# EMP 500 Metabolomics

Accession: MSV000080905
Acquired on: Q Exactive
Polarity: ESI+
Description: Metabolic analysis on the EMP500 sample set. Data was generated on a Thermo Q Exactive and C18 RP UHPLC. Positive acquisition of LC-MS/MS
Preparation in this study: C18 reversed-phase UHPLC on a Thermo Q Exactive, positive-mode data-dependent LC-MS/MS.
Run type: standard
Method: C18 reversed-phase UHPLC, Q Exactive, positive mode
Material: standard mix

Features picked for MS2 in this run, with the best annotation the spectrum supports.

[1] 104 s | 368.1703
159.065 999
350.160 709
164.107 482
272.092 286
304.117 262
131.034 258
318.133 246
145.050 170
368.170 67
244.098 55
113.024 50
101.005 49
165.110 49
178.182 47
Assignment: Ion C18H26NO7+, likely [M+H]+ of C18H25NO7; structure open. Estimated probability 0.86.
Annotated peaks: 368.170: C18H26NO7+ (precursor); 350.160: C18H24NO6+ (loss of H2O); 318.133: C17H20NO5+ (loss of CH6O2); 304.117: C16H18NO5+ (loss of C2H8O2); 272.092: C15H14NO4+ (loss of C3H12O3); 164.107: C10H14NO+; 159.065: C7H11O4+; 145.050: C6H9O4+; 131.034: C5H7O4+; 113.024: C5H5O3+

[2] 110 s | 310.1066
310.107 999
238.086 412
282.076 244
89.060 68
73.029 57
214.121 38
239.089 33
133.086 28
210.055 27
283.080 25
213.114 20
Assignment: Ion formula probably C18H16NO4+. This ion alone may not settle the call. Estimated probability 0.81.
Annotated peaks: 310.107: C18H16NO4+ (precursor); 282.076: C16H12NO4+ (loss of C2H4); 238.086: C15H12NO2+ (loss of C3H4O2); 210.055: C13H8NO2+ (loss of C5H8O2); 73.029: C3H5O2+

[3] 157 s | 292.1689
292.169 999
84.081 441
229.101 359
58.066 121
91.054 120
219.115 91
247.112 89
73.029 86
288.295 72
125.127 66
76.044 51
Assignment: Ion C20H22NO+, likely [M+H]+ of C20H21NO; structure open. Class: Dibenzocycloheptenes. Estimated probability 0.92.
Structure candidates for C20H21NO [M+H]+, most likely first: CN(C)CCC=C1c2ccccc2C2OC2c2ccccc21 0.22; CN(C)CCC=C1c2ccccc2CC(=O)c2ccccc21 (in silico) 0.06; CN(C)CC1CC2=C(O1)c1ccccc1Cc1ccccc12 0.03; other 0.69
Annotated peaks: 292.169: C20H22NO+ (precursor); 247.112: C18H15O+ (loss of C2H7N); 229.101: C18H13+ (loss of C2H9NO); 91.054: C7H7+; 84.081: C5H10N+; 58.066: C3H8N+

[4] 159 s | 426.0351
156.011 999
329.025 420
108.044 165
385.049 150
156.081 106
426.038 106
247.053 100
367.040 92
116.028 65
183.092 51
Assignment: Ion C15H16N5O4S3+, likely [M+H]+ of C15H15N5O4S3; structure open. Class: Benzene and substituted derivatives. Estimated probability 0.98.
Structure candidates for C15H15N5O4S3 [M+H]+, most likely first: Cc1nnc(NS(=O)(=O)c2ccc(NS(=O)(=O)c3ccc(N)cc3)cc2)s1 (in silico) 0.22; other 0.78
Annotated peaks: 426.038: C15H16N5O4S3+ (precursor); 329.025: C10H11N5O4S2+•; 247.053: C12H11N2O2S+ (loss of C3H5N3O2S2); 156.081: C11H10N+; 156.011: C6H6NO2S+; 116.028: C3H6N3S+; 108.044: C6H6NO+

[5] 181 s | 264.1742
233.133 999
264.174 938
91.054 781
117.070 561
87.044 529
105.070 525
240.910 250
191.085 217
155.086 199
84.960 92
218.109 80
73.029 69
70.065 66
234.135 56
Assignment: The ion is C19H22N+. Class: Dibenzocycloheptenes. Estimated probability 1.00.
Annotated peaks: 264.174: C19H22N+ (precursor); 233.133: C18H17+ (loss of CH5N); 191.085: C15H11+ (loss of C4H11N); 155.086: C12H11+ (loss of C7H11N); 117.070: C9H9+ (loss of C10H13N); 105.070: C8H9+ (loss of C11H13N); 91.054: C7H7+ (loss of C12H15N); 70.065: C4H8N+ (loss of C15H14)

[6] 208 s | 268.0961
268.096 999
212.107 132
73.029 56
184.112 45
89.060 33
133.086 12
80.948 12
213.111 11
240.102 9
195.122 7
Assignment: The ion is C16H14NO3+. Class: Coumarins and derivatives. Estimated probability 0.99.
Annotated peaks: 268.096: C16H14NO3+ (precursor); 240.102: C15H14NO2+ (loss of CO); 212.107: C14H14NO+ (loss of C2O2); 184.112: C13H14N+ (loss of C3O3); 73.029: C3H5O2+ (loss of C13H9NO)

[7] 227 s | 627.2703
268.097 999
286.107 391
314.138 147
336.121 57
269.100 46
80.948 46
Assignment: The ion is C36H39N2O8+. Class: Coumarins and derivatives. Estimated probability 0.99.
Structure candidates for C18H19NO4 [2M+H]+, most likely first: Coumarin 314, CCOC(=O)c1cc2cc3c4c(c2oc1=O)CCCN4CCC3 0.30; other 0.70
Annotated peaks: 286.107: C16H16NO4+; 268.097: C16H14NO3+

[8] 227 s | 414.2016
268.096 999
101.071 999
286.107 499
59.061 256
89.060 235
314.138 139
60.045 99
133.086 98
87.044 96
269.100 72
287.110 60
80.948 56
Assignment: Best formula C22H27N3O5 as [M+H]+; not identified further.
Annotated peaks: 314.138: C18H20NO4+ (loss of C4H8N2O); 286.107: C16H16NO4+ (loss of C6H12N2O); 268.096: C16H14NO3+ (loss of C6H14N2O2); 101.071: C4H9N2O+; 87.044: C4H7O2+; 60.045: C2H6NO+; 59.061: C2H7N2+

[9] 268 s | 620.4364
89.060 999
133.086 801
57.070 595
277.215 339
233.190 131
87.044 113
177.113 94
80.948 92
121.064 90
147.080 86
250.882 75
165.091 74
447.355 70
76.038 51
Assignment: The ion is C32H62NO10+. Estimated probability 1.00.
Annotated peaks: 233.190: C16H25O+; 177.113: C8H17O4+; 165.091: C10H13O2+; 147.080: C10H11O+; 133.086: C6H13O3+; 121.064: C8H9O+; 89.060: C4H9O2+; 87.044: C4H7O2+; 57.070: C4H9+

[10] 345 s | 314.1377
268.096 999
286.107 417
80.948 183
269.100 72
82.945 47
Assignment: The ion is C18H20NO4+. Class: Coumarins and derivatives. Estimated probability 1.00.
Annotated peaks: 286.107: C16H16NO4+ (loss of C2H4); 268.096: C16H14NO3+ (loss of C2H6O)

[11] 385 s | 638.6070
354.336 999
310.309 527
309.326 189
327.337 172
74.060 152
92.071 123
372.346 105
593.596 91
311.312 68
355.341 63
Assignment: The ion is C40H80NO4+. Estimated probability 0.97.
Structure candidates for C40H79NO4 [M+H]+, most likely first: 2-[2-hydroxyethyl(octadecanoyl)amino]ethyl octadecanoate, CCCCCCCCCCCCCCCCCC(=O)OCCN(CCO)C(=O)CCCCCCCCCCCCCCCCC 0.17; other 0.83
Annotated peaks: 372.346: C22H46NO3+; 354.336: C22H44NO2+; 92.071: C3H10NO2+; 74.060: C3H8NO+

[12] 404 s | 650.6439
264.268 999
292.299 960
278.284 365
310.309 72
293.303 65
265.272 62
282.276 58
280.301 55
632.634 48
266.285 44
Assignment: Lipid Cer 42:1;O2 (C42H83NO3, [M+H]+); chains and positions are not fixed. Estimated probability 1.00.
Annotated peaks: 632.634: C42H82NO2+ (loss of H2O); 292.299: C20H38N+; 280.301: C19H38N+; 278.284: C19H36N+; 266.285: C18H36N+; 264.268: C18H34N+
